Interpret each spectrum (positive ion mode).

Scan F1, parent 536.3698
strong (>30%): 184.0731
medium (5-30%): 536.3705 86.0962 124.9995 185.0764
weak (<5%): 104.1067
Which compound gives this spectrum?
LPC 19:1, C27H54NO7P, [M+H]+; lysophosphatidylcholine by its class-specific fragments. The chain is known only by its carbons and double bonds. Retention 807 s.
Annotated peaks: 86.0962 C5H12N+; 124.9995 C2H6O4P+; 184.0731 C5H15NO4P+; 536.3705 C27H55NO7P+ (precursor)

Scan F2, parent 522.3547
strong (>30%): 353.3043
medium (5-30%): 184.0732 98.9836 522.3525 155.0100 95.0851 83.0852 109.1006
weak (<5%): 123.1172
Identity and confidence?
Composition C26H53NO7P+; not identified further. Likely class: Glycerophospholipids. Retention 811 s.
Annotated peaks: 83.0852 C6H11+; 95.0851 C7H11+; 98.9836 H4O4P+; 109.1006 C8H13+; 155.0100 C3H8O5P+; 184.0732 C5H15NO4P+; 353.3043 C22H41O3+; 522.3525 C26H53NO7P+ (precursor)

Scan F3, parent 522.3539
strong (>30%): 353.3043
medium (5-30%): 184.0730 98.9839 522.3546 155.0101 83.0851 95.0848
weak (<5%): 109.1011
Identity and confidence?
Composition C26H53NO7P+; not identified further. Likely class: Glycerophospholipids. Retention 812 s.
Annotated peaks: 83.0851 C6H11+; 95.0848 C7H11+; 98.9839 H4O4P+; 109.1011 C8H13+; 155.0101 C3H8O5P+; 184.0730 C5H15NO4P+; 353.3043 C22H41O3+; 522.3546 C26H53NO7P+ (precursor)

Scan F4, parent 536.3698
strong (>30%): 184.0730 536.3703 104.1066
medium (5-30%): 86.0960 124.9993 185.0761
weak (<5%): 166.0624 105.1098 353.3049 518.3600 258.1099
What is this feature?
Level 3: LPC 19:1 | C27H54NO7P | [M+H]+. Retention 816 s.
Annotated peaks: 86.0960 C5H12N+; 104.1066 C5H14NO+; 124.9993 C2H6O4P+; 184.0730 C5H15NO4P+; 536.3703 C27H55NO7P+ (precursor)

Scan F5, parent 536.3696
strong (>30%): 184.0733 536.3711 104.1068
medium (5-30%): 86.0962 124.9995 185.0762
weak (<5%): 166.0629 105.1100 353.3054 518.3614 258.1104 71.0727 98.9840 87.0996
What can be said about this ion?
Fragments are those of a lysophosphatidylcholine. Mass fits LPC 19:1, C27H54NO7P, as [M+H]+. Double-bond position and branching are not determined. Retention 817 s.
Annotated peaks: 86.0962 C5H12N+; 104.1068 C5H14NO+; 124.9995 C2H6O4P+; 184.0733 C5H15NO4P+; 536.3711 C27H55NO7P+ (precursor)

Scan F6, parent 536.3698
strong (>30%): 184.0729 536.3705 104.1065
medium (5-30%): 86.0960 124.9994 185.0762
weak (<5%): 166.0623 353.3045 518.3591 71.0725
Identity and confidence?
lysophosphatidylcholine; LPC 19:1; C27H54NO7P; [M+H]+. Double-bond position and branching are not determined. Retention 832 s.
Annotated peaks: 86.0960 C5H12N+; 104.1065 C5H14NO+; 124.9994 C2H6O4P+; 184.0729 C5H15NO4P+; 536.3705 C27H55NO7P+ (precursor)

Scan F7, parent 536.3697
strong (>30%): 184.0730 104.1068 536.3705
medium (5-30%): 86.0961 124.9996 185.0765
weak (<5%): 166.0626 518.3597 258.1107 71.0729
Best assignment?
Fragments are those of a lysophosphatidylcholine. Mass fits LPC 19:1, C27H54NO7P, as [M+H]+. Retention 833 s.
Annotated peaks: 86.0961 C5H12N+; 104.1068 C5H14NO+; 124.9996 C2H6O4P+; 184.0730 C5H15NO4P+; 536.3705 C27H55NO7P+ (precursor)

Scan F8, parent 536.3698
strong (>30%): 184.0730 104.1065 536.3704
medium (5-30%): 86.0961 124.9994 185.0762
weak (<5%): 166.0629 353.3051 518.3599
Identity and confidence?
Lipid: LPC 19:1 (C27H54NO7P, [M+H]+). Retention 834 s.
Annotated peaks: 86.0961 C5H12N+; 104.1065 C5H14NO+; 124.9994 C2H6O4P+; 184.0730 C5H15NO4P+; 536.3704 C27H55NO7P+ (precursor)

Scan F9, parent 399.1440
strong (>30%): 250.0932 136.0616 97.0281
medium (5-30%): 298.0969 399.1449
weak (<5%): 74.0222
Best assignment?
Composition C15H23N6O5S+; not identified further. Likely class: 5'-deoxyribonucleosides. Retention 883 s.
Annotated peaks: 97.0281 C5H5O2+; 136.0616 C5H6N5+; 250.0932 C10H12N5O3+; 298.0969 C11H16N5O3S+; 399.1449 C15H23N6O5S+ (precursor)

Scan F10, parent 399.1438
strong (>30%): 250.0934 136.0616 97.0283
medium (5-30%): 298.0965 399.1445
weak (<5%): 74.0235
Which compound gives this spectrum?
Composition C15H23N6O5S+; not identified further. Likely class: 5'-deoxyribonucleosides. Retention 895 s.
Annotated peaks: 97.0283 C5H5O2+; 136.0616 C5H6N5+; 250.0934 C10H12N5O3+; 298.0965 C11H16N5O3S+; 399.1445 C15H23N6O5S+ (precursor)

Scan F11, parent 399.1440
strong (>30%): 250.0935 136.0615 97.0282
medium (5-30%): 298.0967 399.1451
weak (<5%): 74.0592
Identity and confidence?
Composition C15H23N6O5S+; not identified further. Likely class: 5'-deoxyribonucleosides. Retention 911 s.
Annotated peaks: 97.0282 C5H5O2+; 136.0615 C5H6N5+; 250.0935 C10H12N5O3+; 298.0967 C11H16N5O3S+; 399.1451 C15H23N6O5S+ (precursor)

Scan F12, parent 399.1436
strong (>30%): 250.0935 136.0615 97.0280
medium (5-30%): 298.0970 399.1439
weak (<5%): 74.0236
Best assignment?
Composition C15H23N6O5S+; not identified further. Likely class: 5'-deoxyribonucleosides. Retention 912 s.
Annotated peaks: 97.0280 C5H5O2+; 136.0615 C5H6N5+; 250.0935 C10H12N5O3+; 298.0970 C11H16N5O3S+; 399.1439 C15H23N6O5S+ (precursor)

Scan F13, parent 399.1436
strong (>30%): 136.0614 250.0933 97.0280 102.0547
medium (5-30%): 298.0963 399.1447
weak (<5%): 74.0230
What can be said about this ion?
Putatively S-adenosyl-L-methionine (C15H22N6O5S, [M+H]+): O=C([O-])C(N)CC[S+](C)CC1OC(n2cnc3c(N)ncnc32)C(O)C1O Stereochemistry is not determined. Belongs to Nucleosides, nucleotides, and analogues > 5-deoxyribonucleosides. Retention 913 s.
Annotated peaks: 97.0280 C5H5O2+; 102.0547 C4H8NO2+; 136.0614 C5H6N5+ protonated adenine; 250.0933 C10H12N5O3+ from *CC1OC(n2cnc3c(N)ncnc32)C(O)C1O; 298.0963 C11H16N5O3S+; 399.1447 C15H23N6O5S+ (precursor)

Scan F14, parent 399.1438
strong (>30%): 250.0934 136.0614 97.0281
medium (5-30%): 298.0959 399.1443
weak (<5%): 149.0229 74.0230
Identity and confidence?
Composition C15H23N6O5S+; not identified further. Likely class: 5'-deoxyribonucleosides. Retention 927 s.
Annotated peaks: 97.0281 C5H5O2+; 149.0229 C8H5O3+; 250.0934 C10H12N5O3+; 298.0959 C11H16N5O3S+; 399.1443 C15H23N6O5S+ (precursor)

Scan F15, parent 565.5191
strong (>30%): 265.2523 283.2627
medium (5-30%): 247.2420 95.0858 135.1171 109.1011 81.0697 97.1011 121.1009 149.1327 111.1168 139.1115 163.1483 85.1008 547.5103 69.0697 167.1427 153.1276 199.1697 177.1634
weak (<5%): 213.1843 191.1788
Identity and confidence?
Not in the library, but it fragments like DG 36:2 offset by -56.0262 = -C3H4O. That gives C36H68O4 ([M+H]+). The link is tentative. Retention 1025 s.
Annotated peaks: 69.0697 C5H9+; 81.0697 C6H9+; 85.1008 C6H13+; 95.0858 C7H11+; 97.1011 C7H13+; 109.1011 C8H13+; 111.1168 C8H15+; 121.1009 C9H13+; 135.1171 C10H15+; 139.1115 C9H15O+; 149.1327 C11H17+; 153.1276 C10H17O+; 163.1483 C12H19+; 167.1427 C11H19O+; 177.1634 C13H21+; 191.1788 C14H23+; 199.1697 C12H23O2+; 213.1843 C13H25O2+; 247.2420 C18H31+; 265.2523 C18H33O+; 283.2627 C18H35O2+; 547.5103 C36H67O3+ (H2O lost)

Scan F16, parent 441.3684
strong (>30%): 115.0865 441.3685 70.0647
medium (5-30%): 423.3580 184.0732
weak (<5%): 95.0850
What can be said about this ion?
Ion C25H49N2O4+, likely [M+H]+ of C25H48N2O4; structure open. Likely class: Carboxylic acids and derivatives. Retention 1076 s.
Annotated peaks: 70.0647 C4H8N+; 95.0850 C7H11+; 115.0865 C5H11N2O+; 423.3580 C25H47N2O3+ (H2O lost); 441.3685 C25H49N2O4+ (precursor)

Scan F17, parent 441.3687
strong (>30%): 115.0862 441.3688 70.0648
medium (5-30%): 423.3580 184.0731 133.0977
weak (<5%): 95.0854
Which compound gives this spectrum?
Ion C25H49N2O4+, likely [M+H]+ of C25H48N2O4; structure open. Likely class: Carboxylic acids and derivatives. Retention 1077 s.
Annotated peaks: 70.0648 C4H8N+; 95.0854 C7H11+; 115.0862 C5H11N2O+; 133.0977 C5H13N2O2+; 184.0731 C9H12O4+•; 423.3580 C25H47N2O3+ (H2O lost); 441.3688 C25H49N2O4+ (precursor)

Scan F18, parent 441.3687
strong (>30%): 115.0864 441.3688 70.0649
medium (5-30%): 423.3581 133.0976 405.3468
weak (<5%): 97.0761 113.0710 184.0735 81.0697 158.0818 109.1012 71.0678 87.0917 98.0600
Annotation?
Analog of FA 17:1 amide of ornithine; mass difference +58.0419, +C3H6O. That gives C25H48N2O4 ([M+H]+). The formula is firmer than the structure. Retention 1089 s.
Annotated peaks: 70.0649 C4H8N+; 81.0697 C6H9+; 87.0917 C4H11N2+; 97.0761 C5H9N2+; 98.0600 C5H8NO+; 109.1012 C8H13+; 115.0864 C5H11N2O+; 133.0976 C5H13N2O2+; 405.3468 C25H45N2O2+ (2 H2O lost); 423.3581 C25H47N2O3+ (H2O lost); 441.3688 C25H49N2O4+ (precursor)

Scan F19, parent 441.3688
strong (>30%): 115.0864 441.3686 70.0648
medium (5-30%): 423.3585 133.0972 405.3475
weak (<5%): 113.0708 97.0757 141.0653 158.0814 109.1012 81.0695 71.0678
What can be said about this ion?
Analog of FA 17:1 amide of ornithine; mass difference +58.0419, +C3H6O. Ion C25H49N2O4+, neutral C25H48N2O4. Treat the relationship as a lead only. Retention 1090 s.
Annotated peaks: 70.0648 C4H8N+; 81.0695 C6H9+; 97.0757 C5H9N2+; 109.1012 C8H13+; 115.0864 C5H11N2O+; 133.0972 C5H13N2O2+; 405.3475 C25H45N2O2+ (2 H2O lost); 423.3585 C25H47N2O3+ (H2O lost); 441.3686 C25H49N2O4+ (precursor)

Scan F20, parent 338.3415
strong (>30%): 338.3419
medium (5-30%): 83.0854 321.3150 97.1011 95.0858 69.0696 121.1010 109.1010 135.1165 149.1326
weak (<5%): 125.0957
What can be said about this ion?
Level 3: C22H43NO | [M+H]+ | FA 22:1 amide or isomer. Double-bond position and branching are not determined. Belongs to fatty acid amide. Retention 1130 s.
Annotated peaks: 69.0696 C5H9+; 83.0854 C6H11+; 95.0858 C7H11+; 97.1011 C7H13+; 109.1010 C8H13+; 121.1010 C9H13+; 135.1165 C10H15+; 149.1326 C11H17+; 321.3150 C22H41O+ (NH3 lost); 338.3419 C22H44NO+ (precursor)

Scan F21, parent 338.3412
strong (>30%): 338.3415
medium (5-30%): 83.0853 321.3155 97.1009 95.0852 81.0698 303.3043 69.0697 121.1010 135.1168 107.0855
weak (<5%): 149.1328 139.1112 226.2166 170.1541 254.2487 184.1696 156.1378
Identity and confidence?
C22H43NO, [M+H]+: FA 22:1 amide or an isomer (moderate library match). Compound class: fatty acid amide. Retention 1132 s.
Annotated peaks: 69.0697 C5H9+; 81.0698 C6H9+; 83.0853 C6H11+; 95.0852 C7H11+; 97.1009 C7H13+; 107.0855 C8H11+; 121.1010 C9H13+; 135.1168 C10H15+; 149.1328 C11H17+; 303.3043 C22H39+ (H2O + NH3 lost); 321.3155 C22H41O+ (NH3 lost); 338.3415 C22H44NO+ (precursor)

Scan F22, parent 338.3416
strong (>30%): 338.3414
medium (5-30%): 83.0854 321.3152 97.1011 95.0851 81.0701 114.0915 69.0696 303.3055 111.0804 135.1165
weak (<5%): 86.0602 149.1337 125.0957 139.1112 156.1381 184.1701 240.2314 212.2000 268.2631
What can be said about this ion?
Level 3: C22H43NO | [M+H]+ | FA 22:1 amide or isomer. Double-bond position and branching are not determined. (fatty acid amide). Retention 1143 s.
Annotated peaks: 69.0696 C5H9+; 81.0701 C6H9+; 83.0854 C6H11+; 86.0602 C4H8NO+; 95.0851 C7H11+; 97.1011 C7H13+; 111.0804 C7H11O+; 114.0915 C6H12NO+; 125.0957 C8H13O+; 135.1165 C10H15+; 139.1112 C9H15O+; 156.1381 C9H18NO+; 184.1701 C11H22NO+; 212.2000 C13H26NO+; 240.2314 C15H30NO+ (C7H14 lost); 303.3055 C22H39+ (H2O + NH3 lost); 321.3152 C22H41O+ (NH3 lost); 338.3414 C22H44NO+ (precursor)

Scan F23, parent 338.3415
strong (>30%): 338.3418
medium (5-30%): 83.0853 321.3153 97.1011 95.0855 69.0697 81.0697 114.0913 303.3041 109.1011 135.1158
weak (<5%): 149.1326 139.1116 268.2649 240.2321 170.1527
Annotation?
Tentative: FA 22:1 amide (C22H43NO, [M+H]+). (fatty acid amide). Retention 1144 s.
Annotated peaks: 69.0697 C5H9+; 81.0697 C6H9+; 83.0853 C6H11+; 95.0855 C7H11+; 97.1011 C7H13+; 109.1011 C8H13+; 114.0913 C6H12NO+; 135.1158 C10H15+; 149.1326 C11H17+; 303.3041 C22H39+ (H2O + NH3 lost); 321.3153 C22H41O+ (NH3 lost); 338.3418 C22H44NO+ (precursor)

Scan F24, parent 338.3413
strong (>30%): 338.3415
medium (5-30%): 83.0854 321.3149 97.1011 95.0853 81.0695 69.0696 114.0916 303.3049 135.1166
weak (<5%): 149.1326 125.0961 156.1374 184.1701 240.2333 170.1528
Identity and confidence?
C22H43NO, [M+H]+: FA 22:1 amide or an isomer (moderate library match). Compound class: fatty acid amide. Retention 1146 s.
Annotated peaks: 69.0696 C5H9+; 81.0695 C6H9+; 83.0854 C6H11+; 95.0853 C7H11+; 97.1011 C7H13+; 114.0916 C6H12NO+; 135.1166 C10H15+; 149.1326 C11H17+; 303.3049 C22H39+ (H2O + NH3 lost); 321.3149 C22H41O+ (NH3 lost); 338.3415 C22H44NO+ (precursor)

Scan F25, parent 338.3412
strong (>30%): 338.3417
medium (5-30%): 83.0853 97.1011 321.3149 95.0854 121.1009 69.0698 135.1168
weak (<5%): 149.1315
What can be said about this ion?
[M+H]+ of C22H43NO. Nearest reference: FA 22:1 amide; the fit is partial. Class: fatty acid amide. Retention 1157 s.
Annotated peaks: 69.0698 C5H9+; 83.0853 C6H11+; 95.0854 C7H11+; 97.1011 C7H13+; 121.1009 C9H13+; 135.1168 C10H15+; 149.1315 C11H17+; 321.3149 C22H41O+ (NH3 lost); 338.3417 C22H44NO+ (precursor)

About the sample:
Organism: Ruegeria
Mass spectrometer: impact II
Preparation in this study: Cultures on agar or in broth extracted with 2:2:1 MeOH:EtOAc:H2O, wet or lyophilized; LC-MS/MS on a Bruker impact II QTOF.
Run details: medium: agar; extract: Lyophilized; strain: Ofav3-42
Data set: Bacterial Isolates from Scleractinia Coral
